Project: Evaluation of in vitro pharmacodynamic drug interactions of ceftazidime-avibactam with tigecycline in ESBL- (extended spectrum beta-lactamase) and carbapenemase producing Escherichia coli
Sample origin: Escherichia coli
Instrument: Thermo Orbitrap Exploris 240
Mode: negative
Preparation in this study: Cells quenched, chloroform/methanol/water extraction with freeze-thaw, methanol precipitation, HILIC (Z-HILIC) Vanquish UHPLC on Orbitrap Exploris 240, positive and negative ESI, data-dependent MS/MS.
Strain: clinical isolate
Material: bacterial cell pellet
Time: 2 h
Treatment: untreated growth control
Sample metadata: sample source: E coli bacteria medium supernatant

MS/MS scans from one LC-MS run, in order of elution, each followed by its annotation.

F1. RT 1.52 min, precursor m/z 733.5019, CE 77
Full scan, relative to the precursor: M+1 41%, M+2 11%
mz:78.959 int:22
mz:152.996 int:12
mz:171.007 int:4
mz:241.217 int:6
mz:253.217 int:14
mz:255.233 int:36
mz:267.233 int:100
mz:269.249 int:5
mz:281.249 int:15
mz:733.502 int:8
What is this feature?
Level 3: PG 16:0_17:1 | C39H75O10P | [M-H]-.
Peak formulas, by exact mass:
78.959 O3P-
152.996 C3H6O5P-
241.217 C15H29O2-
253.217 C16H29O2-
255.233 C16H31O2-
267.233 C17H31O2-
269.249 C17H33O2-
281.249 C18H33O2-
733.502 precursor

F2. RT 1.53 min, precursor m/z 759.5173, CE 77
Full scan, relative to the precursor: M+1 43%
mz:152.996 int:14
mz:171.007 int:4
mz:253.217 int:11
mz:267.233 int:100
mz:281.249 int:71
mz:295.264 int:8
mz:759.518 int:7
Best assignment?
PG 17:1_18:1, C41H77O10P, [M-H]-; phosphatidylglycerol (or its isomer BMP) by its class-specific fragments. Chain lengths come from the fragments; sn-positions and double-bond positions are open.
Peak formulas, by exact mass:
152.996 C3H6O5P-
171.007 C3H8O6P-
253.217 C16H29O2-
267.233 C17H31O2-
281.249 C18H33O2-
295.264 C19H35O2-
759.518 precursor

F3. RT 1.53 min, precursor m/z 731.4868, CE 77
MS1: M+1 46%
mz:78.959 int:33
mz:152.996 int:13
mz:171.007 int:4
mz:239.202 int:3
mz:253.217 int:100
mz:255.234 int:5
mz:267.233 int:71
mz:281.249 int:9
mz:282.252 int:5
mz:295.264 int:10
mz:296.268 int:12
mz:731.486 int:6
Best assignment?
phosphatidylglycerol (or its isomer BMP); PG 16:1_17:1; C39H73O10P; [M-H]-. Chain lengths come from the fragments; sn-positions and double-bond positions are open.
Peak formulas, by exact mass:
78.959 O3P-
152.996 C3H6O5P-
253.217 C16H29O2-
255.234 C16H31O2-
267.233 C17H31O2-
281.249 C18H33O2-
295.264 C19H35O2-
731.486 precursor

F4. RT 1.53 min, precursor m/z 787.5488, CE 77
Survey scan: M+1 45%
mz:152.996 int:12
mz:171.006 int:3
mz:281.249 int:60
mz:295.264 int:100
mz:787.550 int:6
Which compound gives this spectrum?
Head-group and chain ions give phosphatidylglycerol (or its isomer BMP): PG 18:1_19:1, C43H81O10P, [M-H]-.
Peak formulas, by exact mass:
152.996 C3H6O5P-
281.249 C18H33O2-
295.264 C19H35O2-
787.550 precursor

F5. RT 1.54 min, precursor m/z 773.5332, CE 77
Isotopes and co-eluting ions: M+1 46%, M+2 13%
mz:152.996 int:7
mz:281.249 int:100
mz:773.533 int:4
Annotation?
PG 18:1_18:1, C42H79O10P, [M-H]-; phosphatidylglycerol (or its isomer BMP) by its class-specific fragments.
Peak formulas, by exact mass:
152.996 C3H6O5P-
281.249 C18H33O2-
773.533 precursor

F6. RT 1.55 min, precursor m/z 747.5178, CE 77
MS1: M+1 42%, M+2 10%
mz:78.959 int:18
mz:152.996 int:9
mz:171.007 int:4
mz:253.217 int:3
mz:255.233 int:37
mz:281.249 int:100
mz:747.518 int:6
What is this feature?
Lipid: PG 16:0_18:1 (C40H77O10P, [M-H]-).
Peak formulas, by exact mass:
78.959 O3P-
152.996 C3H6O5P-
255.233 C16H31O2-
281.249 C18H33O2-
747.518 precursor

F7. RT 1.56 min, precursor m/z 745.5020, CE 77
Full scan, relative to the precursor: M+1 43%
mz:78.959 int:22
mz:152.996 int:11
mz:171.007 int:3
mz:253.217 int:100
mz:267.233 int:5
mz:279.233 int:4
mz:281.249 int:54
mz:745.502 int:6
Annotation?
PG 16:1_18:1, C40H75O10P, [M-H]-; phosphatidylglycerol (or its isomer BMP) by its class-specific fragments.
Peak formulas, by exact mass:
78.959 O3P-
152.996 C3H6O5P-
253.217 C16H29O2-
267.233 C17H31O2-
281.249 C18H33O2-
745.502 precursor

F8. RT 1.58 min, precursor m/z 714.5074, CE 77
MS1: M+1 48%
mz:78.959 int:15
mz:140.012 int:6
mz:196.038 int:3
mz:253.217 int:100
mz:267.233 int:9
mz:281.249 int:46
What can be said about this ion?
PE 16:1_18:1, C39H74NO8P, [M-H]-; phosphatidylethanolamine by its class-specific fragments.
Peak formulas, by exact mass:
78.959 O3P-
140.012 C2H7NO4P-
253.217 C16H29O2-
267.233 C17H31O2-
281.249 C18H33O2-

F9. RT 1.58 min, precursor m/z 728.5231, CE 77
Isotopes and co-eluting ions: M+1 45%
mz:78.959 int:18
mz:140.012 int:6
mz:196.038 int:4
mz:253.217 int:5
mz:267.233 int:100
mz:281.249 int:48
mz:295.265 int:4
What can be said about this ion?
[M-H]- of PE 17:1_18:1, C40H76NO8P (rule-based lipid annotation).
Peak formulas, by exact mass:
78.959 O3P-
140.012 C2H7NO4P-
253.217 C16H29O2-
267.233 C17H31O2-
281.249 C18H33O2-
295.265 C19H35O2-

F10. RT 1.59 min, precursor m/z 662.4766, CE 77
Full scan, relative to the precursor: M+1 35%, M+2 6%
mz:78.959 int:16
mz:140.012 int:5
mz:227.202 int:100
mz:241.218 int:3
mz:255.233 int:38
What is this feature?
[M-H]- of PE 14:0_16:0, C35H70NO8P (rule-based lipid annotation).
Peak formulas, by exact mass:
78.959 O3P-
140.012 C2H7NO4P-
227.202 C14H27O2-
255.233 C16H31O2-

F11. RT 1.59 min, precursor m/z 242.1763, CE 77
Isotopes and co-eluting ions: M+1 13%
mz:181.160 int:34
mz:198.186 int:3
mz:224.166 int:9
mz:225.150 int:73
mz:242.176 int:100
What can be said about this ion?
Likely formula C13H25NO3 ([M-H]-, ion C13H24NO3-). (p = 1.00).
Peak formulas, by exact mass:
181.160 C12H21O- loss of CH3NO2
198.186 C12H24NO- loss of CO2
224.166 C13H22NO2- loss of H2O
225.150 C13H21O3- loss of NH3
242.176 precursor
Candidates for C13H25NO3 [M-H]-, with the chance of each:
13-amino-13-oxotridecanoic acid, NC(=O)CCCCCCCCCCCC(=O)O (in silico) 0.17
none of these 0.83

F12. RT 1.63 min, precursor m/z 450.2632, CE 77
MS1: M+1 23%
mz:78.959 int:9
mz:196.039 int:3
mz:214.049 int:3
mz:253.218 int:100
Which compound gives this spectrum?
Lipid: LPE 16:1 (C21H42NO7P, [M-H]-).
Peak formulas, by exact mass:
78.959 O3P-
253.218 C16H29O2- loss of C5H12NO5P

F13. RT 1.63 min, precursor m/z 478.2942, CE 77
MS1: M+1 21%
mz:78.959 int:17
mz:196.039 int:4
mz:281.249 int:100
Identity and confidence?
Fragments are those of a lysophosphatidylethanolamine. Mass fits LPE 18:1, C23H46NO7P, as [M-H]-.
Peak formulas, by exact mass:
78.959 O3P-
281.249 C18H33O2- loss of C5H12NO5P

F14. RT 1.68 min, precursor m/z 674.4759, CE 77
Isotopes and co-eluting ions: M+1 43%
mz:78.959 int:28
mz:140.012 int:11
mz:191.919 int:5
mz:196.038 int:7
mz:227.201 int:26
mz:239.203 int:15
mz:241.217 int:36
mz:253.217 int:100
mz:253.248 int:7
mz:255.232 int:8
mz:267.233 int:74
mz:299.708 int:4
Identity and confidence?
phosphatidylethanolamine; PE 31:1; C36H70NO8P; [M-H]-.
Peak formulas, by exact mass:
78.959 O3P-
140.012 C2H7NO4P-
196.038 C5H11NO5P-
227.201 C14H27O2-
241.217 C15H29O2-
253.217 C16H29O2-
267.233 C17H31O2-

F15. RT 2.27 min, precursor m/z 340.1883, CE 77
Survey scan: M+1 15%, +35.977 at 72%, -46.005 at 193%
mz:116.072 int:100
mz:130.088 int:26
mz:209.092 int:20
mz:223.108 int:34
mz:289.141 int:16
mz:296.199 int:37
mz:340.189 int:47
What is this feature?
Composition C16H26N3O5-; not identified further. (p = 0.99).
Peak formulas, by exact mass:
116.072 C5H10NO2-
130.088 C6H12NO2-
223.108 C11H15N2O3- loss of C5H11NO2
296.199 C15H26N3O3- loss of CO2
340.189 precursor

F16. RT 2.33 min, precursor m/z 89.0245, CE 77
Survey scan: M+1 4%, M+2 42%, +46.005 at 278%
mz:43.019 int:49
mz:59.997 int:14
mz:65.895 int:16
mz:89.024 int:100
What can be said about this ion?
Composition C3H5O3-; not identified further. (p = 1.00).
Peak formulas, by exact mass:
43.019 C2H3O- loss of CH2O2
89.024 precursor

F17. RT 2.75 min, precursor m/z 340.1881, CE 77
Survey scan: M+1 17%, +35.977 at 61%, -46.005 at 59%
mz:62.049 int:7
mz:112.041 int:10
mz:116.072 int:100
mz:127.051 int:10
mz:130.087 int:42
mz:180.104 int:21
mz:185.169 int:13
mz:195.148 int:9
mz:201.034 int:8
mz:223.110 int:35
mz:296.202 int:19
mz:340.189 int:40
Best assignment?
Composition C16H26N3O5-; not identified further. (p = 0.99).
Peak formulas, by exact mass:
112.041 C5H6NO2-
116.072 C5H10NO2-
127.051 C5H7N2O2-
130.087 C6H12NO2-
180.104 C10H14NO2- loss of C6H12N2O3
223.110 C11H15N2O3- loss of C5H11NO2
340.189 precursor

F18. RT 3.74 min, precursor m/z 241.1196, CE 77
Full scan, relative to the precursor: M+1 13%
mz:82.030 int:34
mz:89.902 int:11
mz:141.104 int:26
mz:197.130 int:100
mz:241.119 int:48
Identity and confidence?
Likely formula C11H18N2O4 ([M-H]-, ion C11H17N2O4-). (p = 0.99).
Peak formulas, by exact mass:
82.030 C4H4NO- loss of C7H13NO3
141.104 C7H13N2O- loss of C4H4O3
197.130 C10H17N2O2- loss of CO2
241.119 precursor
Candidates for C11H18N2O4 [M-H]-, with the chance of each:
Pyroglutamylleucine, CC(C)CC(NC(=O)C1CCC(=O)N1)C(=O)O 0.25
PyroglutamylIsoleucine, CCC(C)C(NC(=O)C1CCC(=O)N1)C(=O)O 0.08
none of these 0.67

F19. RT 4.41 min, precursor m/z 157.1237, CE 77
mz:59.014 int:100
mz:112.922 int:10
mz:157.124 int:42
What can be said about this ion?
Likely formula C9H18O2 ([M-H]-, ion C9H17O2-). (p = 0.98).
Peak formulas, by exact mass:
59.014 C2H3O2- loss of C7H14
157.124 precursor
Candidates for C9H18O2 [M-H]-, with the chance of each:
3-ethyl-3,4-dimethylpentanoic acid, CCC(C)(CC(=O)O)C(C)C 0.04
3,5,5-trimethyl-hexanoic acid, CC(CC(=O)O)CC(C)(C)C 0.04
Heptyl acetate, CCCCCCCOC(C)=O 0.04
none of these 0.88

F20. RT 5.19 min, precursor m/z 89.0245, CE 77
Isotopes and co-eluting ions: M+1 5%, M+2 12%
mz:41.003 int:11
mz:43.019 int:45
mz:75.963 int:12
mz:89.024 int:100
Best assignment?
Composition C3H5O3-; not identified further. (p = 1.00).
Peak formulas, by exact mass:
41.003 C2HO- loss of CH4O2
43.019 C2H3O- loss of CH2O2
89.024 precursor

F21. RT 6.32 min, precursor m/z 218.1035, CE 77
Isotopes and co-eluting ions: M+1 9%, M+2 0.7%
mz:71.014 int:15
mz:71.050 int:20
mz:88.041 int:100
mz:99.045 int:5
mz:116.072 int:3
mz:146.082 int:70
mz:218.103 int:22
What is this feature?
Neutral formula C9H17NO5 ([M-H]-); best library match pantothenic acid, SMILES CC(C)(CO)C(O)C(=O)NCCC(=O)O.
Peak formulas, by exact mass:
71.014 C3H3O2- loss of C6H13NO3
71.050 C4H7O- (piece *C(C)(C)CO)
88.041 C3H6NO2- loss of C6H10O3
99.045 C5H7O2- loss of C4H9NO3
116.072 C5H10NO2- loss of C4H6O3
146.082 C6H12NO3- (piece *NC(=O)C(O)C(C)(C)CO)
218.103 precursor

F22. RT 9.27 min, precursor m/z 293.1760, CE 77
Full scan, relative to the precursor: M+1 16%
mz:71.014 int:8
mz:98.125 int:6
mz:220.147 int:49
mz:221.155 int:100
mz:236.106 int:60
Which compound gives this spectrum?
The ion is best explained as C17H25O4-.
Peak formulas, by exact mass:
71.014 C3H3O2-
220.147 C14H20O2-•
221.155 C14H21O2- loss of C3H4O2
236.106 C13H16O4-•

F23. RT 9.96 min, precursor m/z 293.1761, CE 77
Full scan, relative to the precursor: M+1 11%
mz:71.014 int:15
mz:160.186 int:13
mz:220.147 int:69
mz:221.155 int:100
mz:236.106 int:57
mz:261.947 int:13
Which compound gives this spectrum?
The ion is best explained as C17H25O4-.
Peak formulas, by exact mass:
71.014 C3H3O2-
220.147 C14H20O2-•
221.155 C14H21O2- loss of C3H4O2
236.106 C13H16O4-•

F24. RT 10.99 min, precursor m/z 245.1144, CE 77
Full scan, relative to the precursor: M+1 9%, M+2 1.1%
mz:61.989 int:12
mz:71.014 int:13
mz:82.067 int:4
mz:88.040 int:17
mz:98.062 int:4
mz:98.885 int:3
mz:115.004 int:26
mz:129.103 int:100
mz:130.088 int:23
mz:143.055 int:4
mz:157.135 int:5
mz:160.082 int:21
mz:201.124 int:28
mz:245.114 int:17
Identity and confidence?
Composition C10H17N2O5-; not identified further. Class: Carboxylic acids and derivatives. (p = 1.00).
Peak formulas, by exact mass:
71.014 C3H3O2- loss of C7H14N2O3
82.067 C5H8N- loss of C5H9NO5
88.040 C3H6NO2- loss of C7H11NO3
115.004 C4H3O4- loss of C6H14N2O
129.103 C6H13N2O- loss of C4H4O4
130.088 C6H12NO2- loss of C4H5NO3
157.135 C8H17N2O- loss of C2O4
201.124 C9H17N2O3- loss of CO2
245.114 precursor

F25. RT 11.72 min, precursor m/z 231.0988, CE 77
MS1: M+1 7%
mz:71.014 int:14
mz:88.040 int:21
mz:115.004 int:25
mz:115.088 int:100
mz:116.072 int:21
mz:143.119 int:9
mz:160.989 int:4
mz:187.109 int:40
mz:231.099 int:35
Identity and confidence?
Composition C9H15N2O5-; not identified further. Class: Carboxylic acids and derivatives. (p = 1.00).
Peak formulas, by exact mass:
71.014 C3H3O2- loss of C6H12N2O3
88.040 C3H6NO2- loss of C6H9NO3
115.004 C4H3O4- loss of C5H12N2O
115.088 C5H11N2O- loss of C4H4O4
116.072 C5H10NO2- loss of C4H5NO3
143.119 C7H15N2O- loss of C2O4
187.109 C8H15N2O3- loss of CO2
231.099 precursor
